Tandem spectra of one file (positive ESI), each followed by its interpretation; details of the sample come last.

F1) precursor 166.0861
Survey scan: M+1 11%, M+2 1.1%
103.054:14[C8H7+ (CH5NO2 lost)] 120.081:100[C8H10N+ (CH2O2 lost)]
Call: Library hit: Phenylalanine; C9H11NO2; [M+H]+; NC(Cc1ccccc1)C(=O)O. Belongs to Carboxylic acids and derivatives. RT = 12.2 min Energy setting: 50.

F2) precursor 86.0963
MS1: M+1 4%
41.038:21[C3H5+ (C2H7N lost)] 42.034:3 43.054:23[C3H7+ (C2H5N lost)] 44.049:85[C2H6N+ (C3H6 lost)] 57.057:5 69.033:3 69.070:27[C5H9+ (NH3 lost)] 86.096:100[C5H12N+ precursor]
Call: Composition C5H12N+; not identified further. Possibly formed in the source. Confidence 1.00. RT = 12.2 min Energy setting: 50.

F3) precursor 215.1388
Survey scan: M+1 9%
70.065:100[C4H8N+ (C6H11NO3 lost)] 72.081:7[C4H10N+ (C6H9NO3 lost)] 215.139:3[C10H19N2O3+ precursor]
Call: Composition C10H19N2O3+; not identified further. Class: Carboxylic acids and derivatives. Possibly formed in the source. Confidence 1.00. RT = 12.2 min Energy setting: 50.

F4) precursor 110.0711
56.049:11[C3H6N+ (C2H2N2 lost)] 66.983:2 81.044:5[C4H5N2+ (CH3N lost)] 82.052:3 83.060:59[C4H7N2+ (HCN lost)] 93.045:39[C5H5N2+ (NH3 lost)] 110.071:100[C5H8N3+ precursor]
Call: Composition C5H8N3+; not identified further. Possibly formed in the source. Confidence 1.00. RT = 12.2 min Energy setting: 50.

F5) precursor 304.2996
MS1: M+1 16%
58.065:32[C3H8N+] 60.041:4 70.065:4[C4H8N+] 72.013:3 72.081:18[C4H10N+] 73.084:7 82.039:3 84.081:24[C5H10N+] 85.084:7 91.054:100[C7H7+] 129.103:11 130.087:4 130.106:7 212.238:17[C14H30N+ (C7H8 lost)] 304.299:34[C21H38N+ precursor]
Call: Benzododecinium, CCCCCCCCCCCC[N+](C)(C)Cc1ccccc1 or a close isomer (C21H38N, [M]+). Class: Benzene and substituted derivatives. Confidence 0.92. RT = 12.2 min Energy setting: 50.
Structure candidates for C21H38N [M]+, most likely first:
- Benzododecinium, CCCCCCCCCCCC[N+](C)(C)Cc1ccccc1, p=0.92
- not listed, p=0.08

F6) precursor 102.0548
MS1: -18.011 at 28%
43.928:5 53.906:5 56.049:100[C3H6N+ (CH2O2 lost)] 56.914:4 84.045:14[C4H6NO+ (H2O lost)] 102.055:6[C4H8NO2+ precursor]
Call: Composition C4H8NO2+; not identified further. Possibly formed in the source. Confidence 1.00. RT = 12.2 min Energy setting: 50.

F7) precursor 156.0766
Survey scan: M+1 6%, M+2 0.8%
82.052:4 83.060:15[C4H7N2+ from *Cc1cnc[nH]1] 93.045:8[C5H5N2+ (CH5NO2 lost)] 95.060:8[C5H7N2+ (CH3NO2 lost)] 110.071:100[C5H8N3+ histidine immonium] 156.077:9[C6H10N3O2+ precursor]
Call: histidine, C6H9N3O2, [M+H]+, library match (level 2). SMILES NC(Cc1cnc[nH]1)C(=O)O. Class: Organic acids and derivatives > Carboxylic acids and derivatives. RT = 12.2 min Energy setting: 50.

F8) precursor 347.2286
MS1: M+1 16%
55.054:5[C4H7+] 56.049:15[C3H6N+] 58.065:4[C3H8N+] 72.081:52[C4H10N+] 74.060:29[C3H8NO+] 84.044:7[C4H6NO+] 84.081:100[C5H10N+] 101.071:18[C4H9N2O+] 110.097:5[C7H12N+] 128.107:17[C7H14NO+] 129.102:41[C6H13N2O+] 130.086:37[C6H12NO2+] 147.113:36[C6H15N2O2+] 173.128:82[C8H17N2O2+ (C7H14N2O3 lost)] 201.123:4[C9H17N2O3+ (C6H14N2O2 lost)] 246.181:5[C11H24N3O3+ (C4H7NO2 lost)] 347.230:4[C15H31N4O5+ precursor]
Call: Likely formula C15H30N4O5 ([M+H]+, ion C15H31N4O5+). Class: Polypeptides. Confidence 1.00. RT = 12.2 min Energy setting: 50.
Structure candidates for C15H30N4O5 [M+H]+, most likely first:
- threonylvalyllysine, CC(C)C(NC(=O)C(N)C(C)O)C(=O)NC(CCCCN)C(=O)O, p=0.49
- not listed, p=0.51

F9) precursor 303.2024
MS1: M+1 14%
51.001:4 70.065:4[C4H8N+] 72.081:100[C4H10N+] 84.081:94[C5H10N+] 86.060:5[C4H8NO+] 129.102:84[C6H13N2O+ (C7H14N2O3 lost)] 130.087:33[C6H12NO2+ (C7H15N3O2 lost)] 147.113:24[C6H15N2O2+ (C7H12N2O2 lost)] 303.204:4[C13H27N4O4+ precursor]
Call: Likely formula C13H26N4O4 ([M+H]+, ion C13H27N4O4+). Confidence 0.99. RT = 12.2 min Energy setting: 50.
Structure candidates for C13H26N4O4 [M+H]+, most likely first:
- Lys-Val-Gly, CC(C)C(NC(=O)C(N)CCCCN)C(=O)NCC(=O)O, p=0.10
- glycylvalyllysine, CC(C)C(NC(=O)CN)C(=O)NC(CCCCN)C(=O)O, p=0.09
- not listed, p=0.81

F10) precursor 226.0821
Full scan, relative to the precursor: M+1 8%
62.947:10 70.065:29[C4H8N+ (C5H4N2O4 lost)] 84.081:15[C5H10N+ (C4H2N2O4 lost)] 107.061:32[C6H7N2+ (C3H5NO4 lost)] 119.060:53[C7H7N2+ (C2H5NO4 lost)] 121.076:27[C7H9N2+ (C2H3NO4 lost)] 122.072:38[C6H8N3+ (C3H4O4 lost)] 123.056:21[C6H7N2O+ (C3H5NO3 lost)] 125.071:54[C6H9N2O+ (C3H3NO3 lost)] 134.071:93[C7H8N3+ (C2H4O4 lost)] 136.087:36[C7H10N3+ (C2H2O4 lost)] 147.056:59[C8H7N2O+ (CH5NO3 lost)] 154.073:11[C7H10N2O2+•] 164.082:59[C8H10N3O+ (CH2O3 lost)] 165.065:13[C8H9N2O2+ (CH3NO2 lost)] 180.077:100[C8H10N3O2+ (CH2O2 lost)] 182.092:17[C8H12N3O2+ (CO2 lost)] 209.129:60
Call: Likely formula C9H11N3O4 ([M+H]+, ion C9H12N3O4+). Class: Carboxylic acids and derivatives. Confidence 0.95. RT = 12.2 min Energy setting: 50.
Structure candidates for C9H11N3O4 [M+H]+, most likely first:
- 3-[(3S)-3-amino-3-carboxypropyl]pyrazine-2-carboxylic acid, NC(CCc1nccnc1C(=O)O)C(=O)O, p=0.09
- 2-[5-(2-aminoethyl)-1H-imidazol-2-yl]but-2-enedioic acid, NCCc1cnc(C(=CC(=O)O)C(=O)O)[nH]1, p=0.03
- not listed, p=0.88

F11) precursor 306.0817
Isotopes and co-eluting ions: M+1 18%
57.033:13[C3H5O+] 70.065:11[C4H8N+] 82.065:18[C5H8N+] 84.044:99[C4H6NO+] 85.028:100[C4H5O2+] 102.055:12[C4H8NO2+] 113.023:12[C5H5O3+ (C6H11NO6 lost)] 122.060:27[C7H8NO+ (C4H8O8 lost)] 126.055:34[C6H8NO2+ (C5H8O7 lost)] 130.050:20[C5H8NO3+ (C6H8O6 lost)] 154.050:30[C7H8NO3+ (C4H8O6 lost)] 172.061:39[C7H10NO4+ (C4H6O5 lost)] 182.045:54[C8H8NO4+ (C3H8O5 lost)] 196.060:30[C9H10NO4+ (C2H6O5 lost)] 200.056:16[C8H10NO5+ (C3H6O4 lost)] 214.072:13[C9H12NO5+ (C2H4O4 lost)] 218.067:34 260.075:18
Call: Likely formula C11H15NO9 ([M+H]+, ion C11H16NO9+). Class: Carboxylic acids and derivatives. Confidence 0.99. RT = 12.2 min Energy setting: 50.

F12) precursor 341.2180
70.065:100[C4H8N+] 84.080:13[C5H10N+] 244.166:19[C11H22N3O3+ (C5H7NO lost)] 327.352:7 328.365:7
Call: Composition C16H29N4O4+; not identified further. Confidence 1.00. RT = 12.2 min Energy setting: 50.
Structure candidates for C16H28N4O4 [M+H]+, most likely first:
- prolylprolyllysine, NCCCCC(NC(=O)C1CCCN1C(=O)C1CCCN1)C(=O)O, p=0.08
- Pro-Lys-Pro, NCCCCC(NC(=O)C1CCCN1)C(=O)N1CCCC1C(=O)O, p=0.05
- not listed, p=0.87

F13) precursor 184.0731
60.081:28[C3H10N+ protonated trimethylamine] 86.096:100[C5H12N+ (H3PO4 lost)] 98.985:19[H4O4P+ (C5H11N lost)] 125.000:83[C2H6O4P+ (C3H9N lost)] 184.073:71[C5H15NO4P+ precursor]
Call: Best structure, with high confidence: Phosphocholine, C[N+](C)(C)CCOP(=O)([O-])O (C5H15NO4P, [M]+). Confidence 0.97. RT = 12.2 min Energy setting: 50.
Structure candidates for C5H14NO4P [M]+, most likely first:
- Phosphocholine, C[N+](C)(C)CCOP(=O)([O-])O, p=0.97
- not listed, p=0.03

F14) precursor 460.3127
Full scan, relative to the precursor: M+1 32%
56.049:6[C3H6N+] 56.930:4 70.065:11[C4H8N+] 72.081:18[C4H10N+] 84.081:100[C5H10N+] 86.097:19[C5H12N+] 115.038:4[C5H7O3+] 129.102:28[C6H13N2O+] 230.148:8 309.668:5 314.208:7[C15H28N3O4+ (C6H14N2O2 lost)]
Call: Likely formula C21H41N5O6 ([M+H]+, ion C21H42N5O6+). Class: Polypeptides. Confidence 0.97. RT = 12.2 min Energy setting: 50.

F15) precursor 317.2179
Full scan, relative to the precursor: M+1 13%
84.081:100[C5H10N+] 101.107:4[C5H13N2+] 129.102:30[C6H13N2O+ (C8H16N2O3 lost)]
Call: Likely formula C14H28N4O4 ([M+H]+, ion C14H29N4O4+). Class: Polypeptides. Confidence 0.98. RT = 12.2 min Energy setting: 50.

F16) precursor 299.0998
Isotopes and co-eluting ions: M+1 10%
69.070:11[C5H9+] 70.029:5[C3H4NO+] 86.096:100[C5H12N+] 88.039:4[C3H6NO2+] 116.034:8[C4H6NO3+ (C5H14NO4P lost)]
Call: Likely formula C9H19N2O7P ([M+H]+, ion C9H20N2O7P+). Class: Carboxylic acids and derivatives. Confidence 0.99. RT = 12.2 min Energy setting: 50.
Structure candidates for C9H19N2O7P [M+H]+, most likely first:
- CCC(C)C(N)C(=O)NC(COP(=O)(O)O)C(=O)O (in silico), p=0.19
- CC(C)CC(N)C(=O)NC(COP(=O)(O)O)C(=O)O (in silico), p=0.04
- not listed, p=0.77

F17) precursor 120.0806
42.034:2 56.049:14[C3H6N+ (C5H4 lost)] 74.060:17 77.039:3[C6H5+ (C2H5N lost)] 91.054:5[C7H7+ (CH3N lost)] 93.070:10[C7H9+ (HCN lost)] 102.055:3 103.054:53[C8H7+ (NH3 lost)] 120.081:100[C8H10N+ precursor]
Call: Composition C8H10N+; not identified further. Possibly formed in the source. Confidence 1.00. RT = 12.2 min Energy setting: 50.

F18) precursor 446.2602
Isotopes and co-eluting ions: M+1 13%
70.065:6[C4H8N+] 84.081:100[C5H10N+] 86.096:10[C5H12N+] 129.102:45[C6H13N2O+] 197.165:5[C11H21N2O+] 369.879:3
Call: Likely formula C19H35N5O7 ([M+H]+, ion C19H36N5O7+). Confidence 0.97. RT = 12.2 min Energy setting: 50.

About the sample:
Organism: Escherichia coli
Acquired on: Thermo Orbitrap Exploris 240
Treatment: untreated growth control
Material: culture supernatant
Time: 4 h
Strain: clinical isolate
Data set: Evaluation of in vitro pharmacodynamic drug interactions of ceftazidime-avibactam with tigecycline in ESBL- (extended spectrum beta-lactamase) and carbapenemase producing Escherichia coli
